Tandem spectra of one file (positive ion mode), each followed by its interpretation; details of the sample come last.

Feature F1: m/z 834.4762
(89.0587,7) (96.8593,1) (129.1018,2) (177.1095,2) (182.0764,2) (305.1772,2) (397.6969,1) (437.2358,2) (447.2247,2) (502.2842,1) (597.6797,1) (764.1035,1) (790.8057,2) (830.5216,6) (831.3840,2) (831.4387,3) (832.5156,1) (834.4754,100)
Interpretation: No annotation. Retention time: 196 s.

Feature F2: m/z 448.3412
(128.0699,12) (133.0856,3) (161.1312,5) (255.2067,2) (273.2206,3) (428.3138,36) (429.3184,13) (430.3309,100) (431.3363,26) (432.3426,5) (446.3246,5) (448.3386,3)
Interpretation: The ion is C27H46NO4+. Likely class: Steroids and steroid derivatives. Confidence 1.00. Retention time: 234 s.
Assigned peaks: 128.0699 = C6H10NO2+ | 161.1312 = C12H17+ | 430.3309 = C27H44NO3+ | 448.3386 = precursor

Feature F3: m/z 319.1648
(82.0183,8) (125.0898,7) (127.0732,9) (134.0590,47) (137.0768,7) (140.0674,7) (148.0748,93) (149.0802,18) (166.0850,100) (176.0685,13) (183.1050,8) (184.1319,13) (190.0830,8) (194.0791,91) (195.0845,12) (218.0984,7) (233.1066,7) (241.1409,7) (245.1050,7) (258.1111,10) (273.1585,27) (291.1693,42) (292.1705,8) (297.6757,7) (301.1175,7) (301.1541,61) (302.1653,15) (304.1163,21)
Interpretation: Likely formula C17H22N2O4 ([M+H]+, ion C17H23N2O4+). Confidence 0.90. Retention time: 202 s.
Assigned peaks: 134.0590 = C8H8NO+ | 148.0748 = C9H10NO+ | 166.0850 = C9H12NO2+ | 176.0685 = C10H10NO2+ | 184.1319 = C10H18NO2+ | 194.0791 = C10H12NO3+ | 233.1066 = C16H13N2+ | 241.1409 = C13H21O4+ | 258.1111 = C15H16NO3+ | 273.1585 = C16H21N2O2+ | 291.1693 = C16H23N2O3+ | 301.1541 = C17H21N2O3+

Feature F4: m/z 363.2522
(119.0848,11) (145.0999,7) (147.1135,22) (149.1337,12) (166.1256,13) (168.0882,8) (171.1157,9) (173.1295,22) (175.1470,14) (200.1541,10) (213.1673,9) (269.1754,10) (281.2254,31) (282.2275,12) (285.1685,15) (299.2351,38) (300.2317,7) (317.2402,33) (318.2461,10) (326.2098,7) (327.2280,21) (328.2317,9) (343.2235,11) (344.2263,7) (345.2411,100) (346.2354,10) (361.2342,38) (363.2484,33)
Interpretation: The ion is C22H35O4+. Confidence 1.00. Retention time: 264 s.
Assigned peaks: 119.0848 = C9H11+ | 145.0999 = C11H13+ | 171.1157 = C13H15+ | 175.1470 = C13H19+ | 281.2254 = C21H29+ | 299.2351 = C21H31O+ | 327.2280 = C22H31O2+ | 345.2411 = C22H33O3+ | 363.2484 = precursor

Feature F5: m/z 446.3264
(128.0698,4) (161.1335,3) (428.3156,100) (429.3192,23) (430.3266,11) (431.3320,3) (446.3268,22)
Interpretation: The ion is C27H44NO4+. Likely class: Steroids and steroid derivatives. Confidence 1.00. Retention time: 237 s.
Assigned peaks: 428.3156 = C27H42NO3+ | 446.3268 = precursor

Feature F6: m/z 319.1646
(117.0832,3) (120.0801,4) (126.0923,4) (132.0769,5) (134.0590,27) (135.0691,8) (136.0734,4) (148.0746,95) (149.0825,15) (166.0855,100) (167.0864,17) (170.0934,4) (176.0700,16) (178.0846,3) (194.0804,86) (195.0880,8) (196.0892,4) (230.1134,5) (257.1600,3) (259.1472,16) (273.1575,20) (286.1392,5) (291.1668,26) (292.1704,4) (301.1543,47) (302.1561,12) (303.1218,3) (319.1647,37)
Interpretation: Likely formula C17H22N2O4 ([M+H]+, ion C17H23N2O4+). Confidence 0.95. Retention time: 201 s.
Assigned peaks: 134.0590 = C8H8NO+ | 148.0746 = C9H10NO+ | 149.0825 = C9H11NO+• | 166.0855 = C9H12NO2+ | 176.0700 = C10H10NO2+ | 194.0804 = C10H12NO3+ | 273.1575 = C16H21N2O2+ | 291.1668 = C16H23N2O3+ | 301.1543 = C17H21N2O3+ | 319.1647 = precursor

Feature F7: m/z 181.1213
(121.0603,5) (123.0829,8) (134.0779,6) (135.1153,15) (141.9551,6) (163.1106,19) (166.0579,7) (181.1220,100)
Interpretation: Likely formula C11H16O2 ([M+H]+, ion C11H17O2+). Confidence 0.95. Retention time: 250 s.
Structure candidates for C11H16O2 [M+H]+, most likely first: 37% Dihydroactinidiolide, CC1(C)CCCC2(C)OC(=O)C=C12 | 5% 4,4,7a-trimethyl-5,7-dihydro-2H-1-benzofuran-6-one, CC1(C)CC(=O)CC2(C)OCC=C12 | 4% CC(C)=C1CC(C=O)C(C)C=C1O | 54% not listed
Assigned peaks: 135.1153 = C10H15+ | 163.1106 = C11H15O+ | 181.1220 = precursor

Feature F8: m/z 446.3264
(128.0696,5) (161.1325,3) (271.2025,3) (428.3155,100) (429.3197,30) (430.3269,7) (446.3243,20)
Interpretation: The ion is C27H44NO4+. Likely class: Steroids and steroid derivatives. Confidence 1.00. Retention time: 238 s.
Assigned peaks: 128.0696 = C6H10NO2+ | 428.3155 = C27H42NO3+ | 446.3243 = precursor

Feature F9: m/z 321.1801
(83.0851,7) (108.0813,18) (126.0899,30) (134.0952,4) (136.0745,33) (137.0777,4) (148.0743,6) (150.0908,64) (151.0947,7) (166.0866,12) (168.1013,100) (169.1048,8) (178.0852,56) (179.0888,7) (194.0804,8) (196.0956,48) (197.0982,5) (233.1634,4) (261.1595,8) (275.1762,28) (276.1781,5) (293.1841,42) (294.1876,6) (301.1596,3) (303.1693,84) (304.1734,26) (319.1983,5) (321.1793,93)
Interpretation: The ion is C17H25N2O4+. Confidence 1.00. Retention time: 208 s.
Assigned peaks: 83.0851 = C6H11+ | 108.0813 = C7H10N+ | 126.0899 = C7H12NO+ | 136.0745 = C8H10NO+ | 148.0743 = C9H10NO+ | 150.0908 = C9H12NO+ | 168.1013 = C9H14NO2+ | 178.0852 = C10H12NO2+ | 194.0804 = C10H12NO3+ | 196.0956 = C10H14NO3+ | 261.1595 = C15H21N2O2+ | 293.1841 = C16H25N2O3+ | 303.1693 = C17H23N2O3+ | 321.1793 = precursor

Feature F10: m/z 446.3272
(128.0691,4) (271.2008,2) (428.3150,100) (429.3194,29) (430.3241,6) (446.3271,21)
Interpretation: The ion is C27H44NO4+. Likely class: Steroids and steroid derivatives. Confidence 1.00. Retention time: 239 s.
Assigned peaks: 428.3150 = C27H42NO3+ | 446.3271 = precursor

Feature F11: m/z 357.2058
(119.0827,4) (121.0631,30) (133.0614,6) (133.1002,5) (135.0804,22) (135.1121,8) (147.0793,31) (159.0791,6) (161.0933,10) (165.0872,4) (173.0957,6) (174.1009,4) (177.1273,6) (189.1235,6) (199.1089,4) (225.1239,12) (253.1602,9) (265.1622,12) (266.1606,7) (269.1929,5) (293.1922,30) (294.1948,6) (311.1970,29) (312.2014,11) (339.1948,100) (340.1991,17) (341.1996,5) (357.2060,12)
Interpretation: Likely formula C22H28O4 ([M+H]+, ion C22H29O4+). Likely class: Steroids and steroid derivatives. Confidence 0.97. Retention time: 246 s.
Structure candidates for C22H28O4 [M+H]+, most likely first: 8% CC(C(=O)O)C1CCC2C3CCC4=CC(=O)C=CC4(C)C3C(=O)CC12C | 5% CC1CC2C3CCC4=CC(=O)C=CC4(C)C3CCC2(C)C1C(=O)C(=O)O | 5% CC(C(=O)O)C1CCC2C3CCC4=CC(=O)C=CC4(C)C3CC(=O)C12C (in silico) | 4% CC1CC2C3CCC4=CC(=O)C=CC4(C)C34OC4CC2(C)C1C(=O)CO | 78% not listed
Assigned peaks: 121.0631 = C8H9O+ | 133.1002 = C10H13+ | 135.0804 = C9H11O+ | 147.0793 = C10H11O+ | 159.0791 = C11H11O+ | 173.0957 = C12H13O+ | 177.1273 = C12H17O+ | 311.1970 = C21H27O2+ | 339.1948 = C22H27O3+ | 357.2060 = precursor

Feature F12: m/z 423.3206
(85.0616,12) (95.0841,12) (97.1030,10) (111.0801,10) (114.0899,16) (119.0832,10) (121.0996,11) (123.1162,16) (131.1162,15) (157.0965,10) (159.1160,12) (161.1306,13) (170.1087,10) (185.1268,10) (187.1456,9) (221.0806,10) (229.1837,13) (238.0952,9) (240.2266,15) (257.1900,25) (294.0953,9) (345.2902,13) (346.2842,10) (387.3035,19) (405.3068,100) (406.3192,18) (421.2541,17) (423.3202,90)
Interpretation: Ion formula probably C24H43N2O4+. Confidence 0.62. Retention time: 274 s.
Assigned peaks: 95.0841 = C7H11+ | 111.0801 = C7H11O+ | 114.0899 = C6H12NO+ | 121.0996 = C9H13+ | 123.1162 = C9H15+ | 131.1162 = C6H15N2O+ | 157.0965 = C7H13N2O2+ | 159.1160 = C12H15+ | 161.1306 = C12H17+ | 185.1268 = C9H17N2O2+ | 187.1456 = C14H19+ | 221.0806 = C12H13O4+ | 345.2902 = C22H37N2O+ | 405.3068 = C24H41N2O3+ | 406.3192 = C24H42N2O3+• | 423.3202 = precursor

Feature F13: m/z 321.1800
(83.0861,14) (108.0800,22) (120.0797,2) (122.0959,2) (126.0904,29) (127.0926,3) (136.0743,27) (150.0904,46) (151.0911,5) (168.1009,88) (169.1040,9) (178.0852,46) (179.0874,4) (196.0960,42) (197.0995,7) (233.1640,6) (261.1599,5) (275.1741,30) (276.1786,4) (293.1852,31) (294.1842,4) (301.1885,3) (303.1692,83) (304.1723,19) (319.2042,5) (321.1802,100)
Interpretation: The ion is C17H25N2O4+. Confidence 1.00. Retention time: 209 s.
Assigned peaks: 83.0861 = C6H11+ | 108.0800 = C7H10N+ | 126.0904 = C7H12NO+ | 136.0743 = C8H10NO+ | 150.0904 = C9H12NO+ | 168.1009 = C9H14NO2+ | 178.0852 = C10H12NO2+ | 196.0960 = C10H14NO3+ | 233.1640 = C14H21N2O+ | 261.1599 = C15H21N2O2+ | 275.1741 = C16H23N2O2+ | 293.1852 = C16H25N2O3+ | 303.1692 = C17H23N2O3+ | 321.1802 = precursor

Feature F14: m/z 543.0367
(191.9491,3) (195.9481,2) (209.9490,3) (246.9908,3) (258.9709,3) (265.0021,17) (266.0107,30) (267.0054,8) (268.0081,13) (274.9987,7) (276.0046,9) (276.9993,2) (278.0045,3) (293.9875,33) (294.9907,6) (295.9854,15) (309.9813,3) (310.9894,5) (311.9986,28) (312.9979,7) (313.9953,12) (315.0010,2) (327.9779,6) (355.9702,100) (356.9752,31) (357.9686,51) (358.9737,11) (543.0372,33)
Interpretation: Not annotated. Retention time: 203 s.

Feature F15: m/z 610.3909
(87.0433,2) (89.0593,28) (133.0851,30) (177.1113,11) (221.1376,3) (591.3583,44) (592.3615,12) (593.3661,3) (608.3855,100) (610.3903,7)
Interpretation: No annotation. Retention time: 178 s.

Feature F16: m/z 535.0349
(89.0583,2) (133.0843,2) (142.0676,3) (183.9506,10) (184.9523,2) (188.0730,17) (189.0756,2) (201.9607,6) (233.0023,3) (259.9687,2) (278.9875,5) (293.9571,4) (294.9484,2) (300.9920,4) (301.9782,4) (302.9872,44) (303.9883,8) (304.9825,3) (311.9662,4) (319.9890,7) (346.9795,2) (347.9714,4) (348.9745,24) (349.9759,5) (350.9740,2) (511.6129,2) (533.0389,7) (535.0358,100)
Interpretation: Unassigned. Retention time: 225 s.

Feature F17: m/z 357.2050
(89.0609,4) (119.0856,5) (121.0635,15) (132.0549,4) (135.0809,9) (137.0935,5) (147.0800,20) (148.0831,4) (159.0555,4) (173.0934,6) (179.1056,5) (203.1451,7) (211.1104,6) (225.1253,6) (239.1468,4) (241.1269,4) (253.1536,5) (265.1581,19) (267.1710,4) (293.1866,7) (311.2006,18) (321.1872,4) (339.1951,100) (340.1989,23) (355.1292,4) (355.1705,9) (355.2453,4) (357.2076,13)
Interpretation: The ion is C22H29O4+. Likely class: Steroids and steroid derivatives. Confidence 1.00. Retention time: 248 s.
Assigned peaks: 119.0856 = C9H11+ | 121.0635 = C8H9O+ | 147.0800 = C10H11O+ | 179.1056 = C11H15O2+ | 211.1104 = C15H15O+ | 225.1253 = C16H17O+ | 265.1581 = C19H21O+ | 293.1866 = C21H25O+ | 311.2006 = C21H27O2+ | 339.1951 = C22H27O3+ | 357.2076 = precursor

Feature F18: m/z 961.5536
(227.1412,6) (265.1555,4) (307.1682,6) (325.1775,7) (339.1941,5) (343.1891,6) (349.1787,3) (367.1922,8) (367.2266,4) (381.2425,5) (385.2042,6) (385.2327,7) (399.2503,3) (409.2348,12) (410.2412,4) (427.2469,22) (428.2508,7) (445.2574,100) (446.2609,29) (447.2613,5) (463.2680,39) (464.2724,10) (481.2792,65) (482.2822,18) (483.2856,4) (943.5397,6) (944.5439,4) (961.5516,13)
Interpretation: The ion is C52H81O16+. Confidence 0.93. Retention time: 215 s.
Assigned peaks: 227.1412 = C16H19O+ | 307.1682 = C21H23O2+ | 325.1775 = C21H25O3+ | 339.1941 = C22H27O3+ | 343.1891 = C21H27O4+ | 367.1922 = C16H31O9+ | 381.2425 = C25H33O3+ | 385.2042 = C16H33O10+ | 385.2327 = C24H33O4+ | 409.2348 = C26H33O4+ | 427.2469 = C26H35O5+ | 445.2574 = C26H37O6+ | 463.2680 = C26H39O7+ | 481.2792 = C26H41O8+ | 943.5397 = C52H79O15+ | 961.5516 = precursor

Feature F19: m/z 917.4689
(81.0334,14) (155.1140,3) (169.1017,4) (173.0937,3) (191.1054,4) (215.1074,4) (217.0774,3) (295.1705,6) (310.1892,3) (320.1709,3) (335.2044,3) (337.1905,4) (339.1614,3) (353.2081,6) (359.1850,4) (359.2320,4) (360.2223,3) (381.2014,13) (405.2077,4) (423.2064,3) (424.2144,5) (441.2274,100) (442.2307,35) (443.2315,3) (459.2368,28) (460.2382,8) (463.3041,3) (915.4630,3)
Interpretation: Unassigned. Retention time: 255 s.

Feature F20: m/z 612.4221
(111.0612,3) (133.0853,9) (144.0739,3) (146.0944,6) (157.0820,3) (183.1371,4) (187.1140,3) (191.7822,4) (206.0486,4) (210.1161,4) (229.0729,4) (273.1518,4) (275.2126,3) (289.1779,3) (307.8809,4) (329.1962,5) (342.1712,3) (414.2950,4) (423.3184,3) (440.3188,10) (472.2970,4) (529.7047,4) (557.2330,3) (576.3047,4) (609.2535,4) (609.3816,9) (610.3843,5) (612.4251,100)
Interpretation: No annotation. Retention time: 273 s.

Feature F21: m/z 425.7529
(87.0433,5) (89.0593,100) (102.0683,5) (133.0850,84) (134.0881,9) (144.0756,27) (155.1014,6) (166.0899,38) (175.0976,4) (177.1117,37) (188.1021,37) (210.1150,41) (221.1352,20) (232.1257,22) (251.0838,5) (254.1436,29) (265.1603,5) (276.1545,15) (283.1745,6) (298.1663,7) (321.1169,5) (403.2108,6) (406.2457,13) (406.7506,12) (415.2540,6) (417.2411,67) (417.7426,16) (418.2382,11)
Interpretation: Not annotated. Retention time: 195 s.

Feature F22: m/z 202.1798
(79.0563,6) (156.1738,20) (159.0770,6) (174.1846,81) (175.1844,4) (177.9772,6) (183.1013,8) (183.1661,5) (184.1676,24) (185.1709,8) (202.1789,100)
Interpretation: Likely formula C11H23NO2 ([M+H]+, ion C11H24NO2+). Confidence 0.94. Retention time: 264 s.
Structure candidates for C11H23NO2 [M+H]+, most likely first: 18% CCCCCCCCN(C=O)CCO (in silico) | 82% not listed
Assigned peaks: 156.1738 = C10H22N+ | 174.1846 = C10H24NO+ | 184.1676 = C11H22NO+ | 202.1789 = precursor

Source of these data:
Organism: Homo sapiens
Acquired on: maXis
Study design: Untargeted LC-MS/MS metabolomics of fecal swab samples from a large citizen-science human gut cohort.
Clinical group: unhealthy (not otherwise specified)
Material: feces
Extract: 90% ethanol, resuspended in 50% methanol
Title: AmericanGut3K dataset
MassIVE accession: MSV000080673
